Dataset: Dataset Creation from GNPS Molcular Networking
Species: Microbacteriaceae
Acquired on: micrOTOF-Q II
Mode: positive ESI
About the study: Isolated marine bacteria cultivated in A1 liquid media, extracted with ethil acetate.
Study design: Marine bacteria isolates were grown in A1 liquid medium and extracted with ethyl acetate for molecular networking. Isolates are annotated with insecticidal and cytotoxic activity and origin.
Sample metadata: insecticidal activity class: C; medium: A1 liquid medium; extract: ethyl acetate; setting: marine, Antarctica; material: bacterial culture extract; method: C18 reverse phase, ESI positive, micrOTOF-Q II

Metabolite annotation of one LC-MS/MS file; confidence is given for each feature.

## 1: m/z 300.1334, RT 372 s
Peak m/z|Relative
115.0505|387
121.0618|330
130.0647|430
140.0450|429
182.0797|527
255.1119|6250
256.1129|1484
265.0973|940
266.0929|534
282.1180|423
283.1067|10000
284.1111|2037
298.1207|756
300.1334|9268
Ion C16H18N3O3+, likely [M+H]+ of C16H17N3O3; structure open.
Peak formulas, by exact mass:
  m/z 130.0647 C9H8N+
  m/z 140.0450 C5H6N3O2+
  m/z 182.0797 C9H12NO3+
  m/z 255.1119 C15H15N2O2+ loss of CH3NO
  m/z 265.0973 C16H13N2O2+ loss of H2O + NH3
  m/z 283.1067 C16H15N2O3+ loss of NH3
  m/z 300.1334 C16H18N3O3+ (precursor)

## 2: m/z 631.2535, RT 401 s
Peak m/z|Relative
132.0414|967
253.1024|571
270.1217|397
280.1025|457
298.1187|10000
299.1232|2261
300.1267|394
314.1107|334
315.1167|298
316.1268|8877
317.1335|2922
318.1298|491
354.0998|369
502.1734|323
Ion formula C32H35N6O8+; adduct and structure open.
Peak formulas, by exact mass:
  m/z 316.1268 C16H18N3O4+

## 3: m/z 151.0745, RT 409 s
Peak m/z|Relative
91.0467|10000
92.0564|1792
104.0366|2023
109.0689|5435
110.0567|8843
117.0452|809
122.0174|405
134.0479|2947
Not annotated.

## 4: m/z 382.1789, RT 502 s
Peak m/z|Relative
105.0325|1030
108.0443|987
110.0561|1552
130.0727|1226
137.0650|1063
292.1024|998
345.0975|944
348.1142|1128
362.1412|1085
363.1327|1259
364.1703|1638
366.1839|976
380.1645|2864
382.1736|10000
Unknown.

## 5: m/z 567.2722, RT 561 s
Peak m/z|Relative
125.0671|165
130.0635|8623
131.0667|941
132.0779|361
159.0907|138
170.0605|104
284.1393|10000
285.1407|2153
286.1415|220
Ion formula C32H35N6O4+; adduct and structure open. Likely class: Carboxylic acids and derivatives.
Peak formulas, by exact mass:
  m/z 130.0635 C9H8N+

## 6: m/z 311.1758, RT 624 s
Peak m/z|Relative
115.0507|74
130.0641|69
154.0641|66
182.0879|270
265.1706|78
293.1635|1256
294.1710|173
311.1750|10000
Ion C19H23N2O2+, likely [M+H]+ of C19H22N2O2; structure open.
Ranked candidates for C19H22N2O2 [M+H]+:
  0.17 O=C(O)CCCCCCCc1nccc2c1[nH]c1ccccc12 (in silico)
  0.12 9-cyclopenta[f]indazol-3-ylnonanoic acid, O=C(O)CCCCCCCCC1=NN=c2cc3c(cc21)=CC=C3
  0.71 none of these
Peak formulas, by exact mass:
  m/z 130.0641 C9H8N+
  m/z 154.0641 C11H8N+
  m/z 293.1635 C19H21N2O+ loss of H2O
  m/z 294.1710 C19H22N2O+•
  m/z 311.1750 C19H23N2O2+ (precursor)

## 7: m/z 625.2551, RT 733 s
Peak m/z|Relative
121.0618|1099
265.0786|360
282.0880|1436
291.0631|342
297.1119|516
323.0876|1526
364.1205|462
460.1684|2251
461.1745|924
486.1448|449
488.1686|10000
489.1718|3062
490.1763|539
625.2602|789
Ion C36H37N2O8+, likely [M+H]+ of C36H36N2O8; structure open.
Ranked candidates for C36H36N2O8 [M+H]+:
  0.11 Cannabisin D, COc1cc(C2c3cc(O)c(OC)cc3C=C(C(=O)NCCc3ccc(O)cc3)C2C(=O)NCCc2ccc(O)cc2)ccc1O
  0.05 COc1cc(C2c3cc(O)c(OC)cc3C(=CC(=O)NCCc3ccc(O)cc3)C2C(=O)NCCc2ccc(O)cc2)ccc1O
  0.03 Grossamide or its isomer, COc1cc(C2Oc3c(OC)cc(C=CC(=O)NCCc4ccc(O)cc4)cc3C2C(=O)NCCc2ccc(O)cc2)ccc1O
  0.03 COc1cc(C=C(C(=O)NCCc2ccc(O)cc2)C(=Cc2ccc(O)c(OC)c2)C(=O)NCCc2ccc(O)cc2)ccc1O
  0.78 none of these
Peak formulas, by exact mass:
  m/z 282.0880 C17H14O4+•
  m/z 297.1119 C18H17O4+
  m/z 460.1684 C34H22NO+
  m/z 488.1686 C28H26NO7+

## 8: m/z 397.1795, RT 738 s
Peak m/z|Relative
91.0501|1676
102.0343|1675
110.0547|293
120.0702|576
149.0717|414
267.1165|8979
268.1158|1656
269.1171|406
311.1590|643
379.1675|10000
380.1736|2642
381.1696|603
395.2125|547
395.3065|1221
Ion C19H29N2O5S+, likely [M+H]+ of C19H28N2O5S; structure open.
Ranked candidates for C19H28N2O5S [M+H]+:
  0.22 CC(C)(CO)C(O)C(=O)NCCC(=O)NCCSC(=O)Cc1ccccc1 (in silico)
  0.78 none of these
Peak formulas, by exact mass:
  m/z 91.0501 C2H7N2O2+
  m/z 102.0343 C7H4N+
  m/z 268.1158 C13H18NO5+
  m/z 311.1590 C15H23N2O5+ loss of C4H6S
  m/z 379.1675 C19H27N2O4S+ loss of H2O

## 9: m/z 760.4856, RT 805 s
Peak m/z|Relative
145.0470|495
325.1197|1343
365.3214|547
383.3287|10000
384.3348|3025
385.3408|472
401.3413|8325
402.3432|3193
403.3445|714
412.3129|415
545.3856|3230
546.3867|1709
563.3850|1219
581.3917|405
Ion C39H70NO13+, likely [M+NH4]+ of C39H66O13; structure open. Likely class: Steroids and steroid derivatives.
Peak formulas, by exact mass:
  m/z 325.1197 C23H17O2+
  m/z 383.3287 C27H43O+
  m/z 401.3413 C27H45O2+
  m/z 546.3867 C33H54O6+•

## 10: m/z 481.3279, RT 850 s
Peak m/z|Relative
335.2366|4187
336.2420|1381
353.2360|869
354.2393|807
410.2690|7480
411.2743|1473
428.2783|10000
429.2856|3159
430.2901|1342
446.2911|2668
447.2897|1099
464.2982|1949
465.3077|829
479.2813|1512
Ion C26H45N2O6+, likely [M+NH4]+ of C26H41NO6; structure open. Likely class: Steroids and steroid derivatives.
Ranked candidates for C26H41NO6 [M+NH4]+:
  0.16 7-oxo-glycodeoxycholate, CC(CCC(=O)NCC(=O)O)C1CCC2C3C(=O)CC4CC(O)CCC4(C)C3CC(O)C12C
  0.84 none of these
Peak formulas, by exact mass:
  m/z 335.2366 C24H31O+
  m/z 354.2393 C23H32NO2+
  m/z 410.2690 C26H36NO3+ loss of H9NO3
  m/z 428.2783 C26H38NO4+ loss of 2 H2O + NH3
  m/z 429.2856 C26H39NO4+•
  m/z 464.2982 C26H42NO6+ loss of NH3

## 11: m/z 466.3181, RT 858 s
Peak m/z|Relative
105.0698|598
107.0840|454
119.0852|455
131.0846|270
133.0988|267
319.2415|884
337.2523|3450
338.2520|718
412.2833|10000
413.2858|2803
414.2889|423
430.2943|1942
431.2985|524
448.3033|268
Ion formula C26H44NO6+; adduct and structure open. Likely class: Steroids and steroid derivatives.
Peak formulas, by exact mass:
  m/z 105.0698 C8H9+
  m/z 119.0852 C9H11+
  m/z 319.2415 C24H31+
  m/z 337.2523 C24H33O+
  m/z 338.2520 C16H36NO6+
  m/z 412.2833 C26H38NO3+ loss of 3 H2O
  m/z 430.2943 C26H40NO4+ loss of 2 H2O

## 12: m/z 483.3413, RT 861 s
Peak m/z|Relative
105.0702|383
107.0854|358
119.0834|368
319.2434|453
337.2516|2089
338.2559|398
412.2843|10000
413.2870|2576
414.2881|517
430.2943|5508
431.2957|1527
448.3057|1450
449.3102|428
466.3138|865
glycocholic acid, CC(CCC(=O)NCC(=O)O)C1CCC2C3C(O)CC4CC(O)CCC4(C)C3CC(O)C12C or a close isomer (C26H43NO6, [M+NH4]+). Likely class: Steroids and steroid derivatives.
Ranked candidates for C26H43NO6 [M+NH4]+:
  0.36 glycocholic acid, CC(CCC(=O)NCC(=O)O)C1CCC2C3C(O)CC4CC(O)CCC4(C)C3CC(O)C12C
  0.15 CC(CCC(=O)NCC(=O)O)C1CCC2C3(O)CCC4CC(O)CCC4(C)C3CC(O)C12C
  0.13 glycohyocholic acid, CC(CCC(=O)NCC(=O)O)C1CCC2C3C(O)C(O)C4CC(O)CCC4(C)C3CCC12C
  0.12 CC(CCC(=O)NCC(=O)O)C1CCC2C3CC(O)C4CC(O)CCC4(C)C3CC(O)C12C
  0.24 none of these
Peak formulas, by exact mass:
  m/z 337.2516 C24H33O+
  m/z 412.2843 C26H38NO3+ loss of H9NO3
  m/z 430.2943 C26H40NO4+ loss of 2 H2O + NH3
  m/z 448.3057 C26H42NO5+ loss of H2O + NH3
  m/z 466.3138 C26H44NO6+ loss of NH3

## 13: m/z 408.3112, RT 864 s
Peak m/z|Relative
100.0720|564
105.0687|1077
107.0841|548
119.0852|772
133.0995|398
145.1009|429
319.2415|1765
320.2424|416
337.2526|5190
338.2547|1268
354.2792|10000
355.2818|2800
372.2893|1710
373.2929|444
Ion formula C24H42NO4+; adduct and structure open. Likely class: Steroids and steroid derivatives.
Peak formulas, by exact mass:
  m/z 105.0687 C8H9+
  m/z 107.0841 C8H11+
  m/z 119.0852 C9H11+
  m/z 145.1009 C11H13+
  m/z 319.2415 C24H31+ loss of H11NO4
  m/z 337.2526 C24H33O+ loss of H9NO3
  m/z 354.2792 C24H36NO+ loss of 3 H2O
  m/z 372.2893 C24H38NO2+ loss of 2 H2O

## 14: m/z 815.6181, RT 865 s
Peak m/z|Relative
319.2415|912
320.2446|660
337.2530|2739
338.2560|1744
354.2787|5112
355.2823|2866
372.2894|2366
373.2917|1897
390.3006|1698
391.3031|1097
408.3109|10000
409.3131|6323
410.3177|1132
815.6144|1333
Ion formula C48H83N2O8+; adduct and structure open.
Peak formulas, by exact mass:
  m/z 319.2415 C24H31+
  m/z 338.2560 C19H34N2O3+•
  m/z 354.2787 C24H36NO+
  m/z 355.2823 C21H39O4+
  m/z 372.2894 C24H38NO2+
  m/z 373.2917 C21H41O5+
  m/z 390.3006 C27H38N2+•
  m/z 391.3031 C21H43O6+
  m/z 409.3131 C21H45O7+
  m/z 815.6144 C48H83N2O8+ (precursor)

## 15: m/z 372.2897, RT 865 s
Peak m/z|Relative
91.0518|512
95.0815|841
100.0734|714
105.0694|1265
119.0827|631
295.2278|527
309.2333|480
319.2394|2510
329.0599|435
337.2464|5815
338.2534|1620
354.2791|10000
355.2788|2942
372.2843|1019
Ion formula C24H38NO2+; adduct and structure open. Likely class: Steroids and steroid derivatives.
Ranked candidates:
  0.24 CC(CCC(N)=O)C1CCC2C3C(O)CC4CC(O)CCC4(C)C3CC(O)C12C as [M+H-2H2O]+
  0.20 CC(CCC(N)=O)C1CCC2=C3CCC4CC(O)CCC4(C)C3CC(O)C21C as [M+H-H2O]+
  0.07 CC(CCC(N)=O)C1CCC2C3C(=O)CC4CC(O)CCC4(C)C3CCC12C as [M+H-H2O]+
  0.49 none of these
Peak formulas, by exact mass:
  m/z 105.0694 C8H9+
  m/z 319.2394 C24H31+ loss of 2 H2O + NH3
  m/z 354.2791 C24H36NO+ loss of H2O
  m/z 372.2843 C24H38NO2+ (precursor)

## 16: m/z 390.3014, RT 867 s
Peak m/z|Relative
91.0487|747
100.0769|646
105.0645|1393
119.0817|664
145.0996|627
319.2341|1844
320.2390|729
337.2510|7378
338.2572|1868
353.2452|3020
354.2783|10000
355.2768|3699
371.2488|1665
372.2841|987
Ion formula C24H40NO3+; adduct and structure open. Likely class: Steroids and steroid derivatives.
Ranked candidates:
  0.23 CC(CCC(N)=O)C1CCC2C3C(O)CC4CC(O)CCC4(C)C3CC(O)C12C as [M+H-H2O]+
  0.13 CC(CCC(N)=O)C1CCC2C3C(=O)CC4CC(O)CCC4(C)C3CCC12C as [M+H]+
  0.04 CC(CCC(N)=O)C1CCC2C3C=CC4CC(O)CCC4(C)C3CC(O)C12C as [M+H]+ (in silico)
  0.60 none of these
Peak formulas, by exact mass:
  m/z 145.0996 C11H13+
  m/z 337.2510 C24H33O+ loss of 2 H2O + NH3
  m/z 354.2783 C24H36NO+ loss of 2 H2O

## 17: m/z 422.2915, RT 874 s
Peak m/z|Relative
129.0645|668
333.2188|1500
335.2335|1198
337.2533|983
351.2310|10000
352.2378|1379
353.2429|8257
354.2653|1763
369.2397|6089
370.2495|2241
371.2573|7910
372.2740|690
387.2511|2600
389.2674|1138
Ion C24H40NO5+, likely [M+NH4]+ of C24H36O5; structure open. Likely class: Steroids and steroid derivatives.
Ranked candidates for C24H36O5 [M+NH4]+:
  0.15 3a-7,12-diketo-cholanic-acid, CC(CCC(=O)O)C1CCC2C3C(=O)CC4CC(O)CCC4(C)C3CC(=O)C12C
  0.06 3alpha,12alpha-Dihydroxy-6-oxo-5beta-chol-7-en-24-oic Acid, CC(CCC(=O)O)C1CCC2C3=CC(=O)C4CC(O)CCC4(C)C3CC(O)C21C
  0.05 6,7-diketolithocholic acid, CC(CCC(=O)O)C1CCC2C3C(=O)C(=O)C4CC(O)CCC4(C)C3CCC12C
  0.74 none of these
Peak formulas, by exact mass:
  m/z 333.2188 C24H29O+ loss of H11NO4
  m/z 351.2310 C24H31O2+ loss of H9NO3
  m/z 352.2378 C24H32O2+•
  m/z 369.2397 C24H33O3+ loss of 2 H2O + NH3
  m/z 370.2495 C24H34O3+•
  m/z 372.2740 C20H38NO5+ loss of C4H2
  m/z 387.2511 C24H35O4+ loss of H2O + NH3

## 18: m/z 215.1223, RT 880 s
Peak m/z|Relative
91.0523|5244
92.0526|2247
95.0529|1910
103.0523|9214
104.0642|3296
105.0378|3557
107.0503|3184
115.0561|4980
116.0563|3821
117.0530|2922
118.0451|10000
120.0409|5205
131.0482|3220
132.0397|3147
Not annotated.

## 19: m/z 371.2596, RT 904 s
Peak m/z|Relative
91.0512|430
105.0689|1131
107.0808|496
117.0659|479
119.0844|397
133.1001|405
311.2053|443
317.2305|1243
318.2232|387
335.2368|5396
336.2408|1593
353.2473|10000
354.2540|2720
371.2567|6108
Ion formula C24H35O3+; adduct and structure open. Likely class: Steroids and steroid derivatives.
Peak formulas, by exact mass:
  m/z 105.0689 C8H9+
  m/z 133.1001 C10H13+
  m/z 335.2368 C24H31O+ loss of 2 H2O
  m/z 353.2473 C24H33O2+ loss of H2O
  m/z 354.2540 C24H34O2+•
  m/z 371.2567 C24H35O3+ (precursor)

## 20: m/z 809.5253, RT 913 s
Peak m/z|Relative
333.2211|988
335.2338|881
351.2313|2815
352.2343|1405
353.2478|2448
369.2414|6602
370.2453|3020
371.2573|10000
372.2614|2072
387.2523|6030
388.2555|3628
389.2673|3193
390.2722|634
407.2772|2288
Ion formula C48H73O10+; adduct and structure open. Likely class: Steroids and steroid derivatives.
Peak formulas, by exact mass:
  m/z 333.2211 C24H29O+
  m/z 335.2338 C24H31O+
  m/z 351.2313 C24H31O2+
  m/z 369.2414 C24H33O3+
  m/z 371.2573 C24H35O3+
  m/z 387.2523 C24H35O4+
  m/z 389.2673 C24H37O4+
  m/z 407.2772 C24H39O5+

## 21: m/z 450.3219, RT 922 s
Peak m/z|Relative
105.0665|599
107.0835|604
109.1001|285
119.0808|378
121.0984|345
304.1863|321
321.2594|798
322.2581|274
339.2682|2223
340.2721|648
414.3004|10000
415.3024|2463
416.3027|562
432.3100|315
Tentative composition C26H44NO5+. Another ion of the same compound would help confirm this.
Peak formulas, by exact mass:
  m/z 339.2682 C24H35O+
  m/z 414.3004 C26H40NO3+ loss of 2 H2O

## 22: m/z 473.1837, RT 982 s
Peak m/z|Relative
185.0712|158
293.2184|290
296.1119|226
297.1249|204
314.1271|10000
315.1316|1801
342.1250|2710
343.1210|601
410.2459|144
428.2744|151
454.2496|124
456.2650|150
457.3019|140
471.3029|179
Ion C26H25N4O5+, likely [M+H]+ of C26H24N4O5; structure open. Likely class: Carboxylic acids and derivatives.
Peak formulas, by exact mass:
  m/z 314.1271 C20H16N3O+
  m/z 342.1250 C23H18O3+•
  m/z 343.1210 C25H15N2+

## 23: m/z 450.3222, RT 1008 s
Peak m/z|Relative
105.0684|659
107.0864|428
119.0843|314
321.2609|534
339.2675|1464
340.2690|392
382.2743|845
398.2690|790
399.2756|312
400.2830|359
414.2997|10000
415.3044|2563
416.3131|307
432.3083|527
Glycoursodeoxycholic acid, CC(CCC(=O)NCC(=O)O)C1CCC2C3C(O)CC4CC(O)CCC4(C)C3CCC12C or a close isomer (C26H43NO5, [M+H]+). Likely class: Steroids and steroid derivatives.
Peak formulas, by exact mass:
  m/z 105.0684 C8H9+
  m/z 321.2609 C17H37O5+
  m/z 339.2675 C24H35O+
  m/z 398.2690 C25H36NO3+ loss of CH8O2
  m/z 414.2997 C26H40NO3+ loss of 2 H2O
  m/z 432.3083 C26H42NO4+ loss of H2O

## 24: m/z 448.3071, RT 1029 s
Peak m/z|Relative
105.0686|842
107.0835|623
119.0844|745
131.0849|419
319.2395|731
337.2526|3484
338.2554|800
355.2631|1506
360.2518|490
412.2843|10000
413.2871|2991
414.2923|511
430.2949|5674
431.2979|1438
Ion formula C26H42NO5+; adduct and structure open. Likely class: Steroids and steroid derivatives.
Peak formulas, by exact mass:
  m/z 105.0686 C8H9+
  m/z 119.0844 C9H11+
  m/z 131.0849 C10H11+
  m/z 319.2395 C24H31+
  m/z 337.2526 C24H33O+
  m/z 355.2631 C24H35O2+ loss of C2H7NO3
  m/z 360.2518 C22H34NO3+ loss of C4H8O2
  m/z 412.2843 C26H38NO3+ loss of 2 H2O
  m/z 430.2949 C26H40NO4+ loss of H2O

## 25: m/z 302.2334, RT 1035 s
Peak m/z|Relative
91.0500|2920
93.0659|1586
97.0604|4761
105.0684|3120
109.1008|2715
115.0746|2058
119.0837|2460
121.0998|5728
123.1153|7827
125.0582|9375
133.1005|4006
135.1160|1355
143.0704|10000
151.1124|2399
Ion formula C16H32NO4+; adduct and structure open.
Peak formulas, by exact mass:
  m/z 105.0684 C8H9+
  m/z 109.1008 C8H13+
  m/z 115.0746 C6H11O2+
  m/z 121.0998 C9H13+
  m/z 123.1153 C9H15+
  m/z 125.0582 C7H9O2+
  m/z 133.1005 C10H13+
  m/z 135.1160 C10H15+
  m/z 143.0704 C7H11O3+

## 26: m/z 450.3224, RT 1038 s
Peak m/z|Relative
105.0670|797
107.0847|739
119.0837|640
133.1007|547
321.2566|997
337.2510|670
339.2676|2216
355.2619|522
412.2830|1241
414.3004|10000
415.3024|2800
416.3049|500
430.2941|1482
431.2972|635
Ion formula C26H44NO5+; adduct and structure open. Likely class: Steroids and steroid derivatives. May be an in-source fragment.
Peak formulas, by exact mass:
  m/z 107.0847 C8H11+
  m/z 133.1007 C10H13+
  m/z 321.2566 C24H33+
  m/z 337.2510 C24H33O+
  m/z 339.2676 C24H35O+
  m/z 355.2619 C24H35O2+ loss of C2H9NO3
  m/z 414.3004 C26H40NO3+ loss of 2 H2O

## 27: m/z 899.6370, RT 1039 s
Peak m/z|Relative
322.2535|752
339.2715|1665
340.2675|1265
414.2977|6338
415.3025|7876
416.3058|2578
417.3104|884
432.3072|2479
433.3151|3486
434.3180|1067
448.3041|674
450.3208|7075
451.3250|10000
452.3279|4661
Ion formula C52H87N2O10+; adduct and structure open. Likely class: Steroids and steroid derivatives.
Peak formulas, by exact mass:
  m/z 414.2977 C26H40NO3+
  m/z 415.3025 C23H43O6+
  m/z 432.3072 C26H42NO4+
  m/z 433.3151 C23H45O7+
  m/z 448.3041 C26H42NO5+
  m/z 450.3208 C26H44NO5+
  m/z 451.3250 C23H47O8+

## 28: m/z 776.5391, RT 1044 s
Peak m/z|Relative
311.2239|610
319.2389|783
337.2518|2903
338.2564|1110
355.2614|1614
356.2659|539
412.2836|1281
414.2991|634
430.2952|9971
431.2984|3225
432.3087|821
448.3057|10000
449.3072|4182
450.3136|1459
Not annotated.

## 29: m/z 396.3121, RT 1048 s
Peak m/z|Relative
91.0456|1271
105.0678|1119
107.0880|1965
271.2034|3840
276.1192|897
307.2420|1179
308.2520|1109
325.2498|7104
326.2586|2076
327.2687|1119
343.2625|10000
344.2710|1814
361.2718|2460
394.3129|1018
Ion formula C23H42NO4+; adduct and structure open. Likely class: Steroids and steroid derivatives.
Peak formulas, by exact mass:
  m/z 307.2420 C23H31+ loss of H11NO4
  m/z 325.2498 C23H33O+ loss of H9NO3
  m/z 326.2586 C23H34O+•
  m/z 343.2625 C23H35O2+ loss of 2 H2O + NH3
  m/z 344.2710 C23H36O2+•
  m/z 361.2718 C23H37O3+ loss of H2O + NH3

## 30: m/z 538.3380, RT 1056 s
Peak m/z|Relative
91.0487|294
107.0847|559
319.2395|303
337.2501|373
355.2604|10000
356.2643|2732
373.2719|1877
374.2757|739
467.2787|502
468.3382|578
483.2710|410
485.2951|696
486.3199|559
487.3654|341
Ion formula C29H48NO8+; adduct and structure open. Likely class: Steroids and steroid derivatives.
Peak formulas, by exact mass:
  m/z 107.0847 C8H11+
  m/z 355.2604 C24H35O2+
  m/z 373.2719 C24H37O3+
  m/z 467.2787 C29H39O5+ loss of H9NO3

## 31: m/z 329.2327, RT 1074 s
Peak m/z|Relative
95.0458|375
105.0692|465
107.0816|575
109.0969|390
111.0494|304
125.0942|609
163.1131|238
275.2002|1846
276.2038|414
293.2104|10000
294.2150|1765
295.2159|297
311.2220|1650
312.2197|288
Ion formula C18H33O5+; adduct and structure open. Another ion of the same compound would help confirm this.
Peak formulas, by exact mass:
  m/z 105.0692 C8H9+
  m/z 275.2002 C18H27O2+ loss of 3 H2O
  m/z 293.2104 C18H29O3+ loss of 2 H2O

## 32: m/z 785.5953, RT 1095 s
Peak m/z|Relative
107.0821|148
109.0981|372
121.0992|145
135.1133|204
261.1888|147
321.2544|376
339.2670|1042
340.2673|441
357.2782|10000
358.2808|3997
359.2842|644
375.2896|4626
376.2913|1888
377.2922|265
Deoxycholic acid, C24H40O4, [2M+H]+, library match (level 2). SMILES CC(CCC(=O)O)C1CCC2C3CCC4CC(O)CCC4(C)C3CC(O)C12C The spectrum does not separate it from Isodeoxycholic acid (CC(CCC(=O)O)C1CCC2C3C(O)CC4CCCCC4(C)C3CC(O)C12C). Belongs to Steroids and steroid derivatives.
Peak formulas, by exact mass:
  m/z 339.2670 C24H35O+
  m/z 357.2782 C24H37O2+
  m/z 375.2896 C24H39O3+

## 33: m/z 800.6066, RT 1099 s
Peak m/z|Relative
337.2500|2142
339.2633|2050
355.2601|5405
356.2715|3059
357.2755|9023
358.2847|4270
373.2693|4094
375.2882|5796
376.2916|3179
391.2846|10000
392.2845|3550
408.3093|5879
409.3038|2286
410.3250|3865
Ion formula C48H82NO8+; adduct and structure open. Likely class: Steroids and steroid derivatives.
Peak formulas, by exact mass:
  m/z 337.2500 C24H33O+
  m/z 355.2601 C24H35O2+
  m/z 357.2755 C24H37O2+
  m/z 358.2847 C24H38O2+•
  m/z 375.2882 C24H39O3+
  m/z 391.2846 C27H37NO+•
  m/z 408.3093 C24H42NO4+
  m/z 410.3250 C24H44NO4+
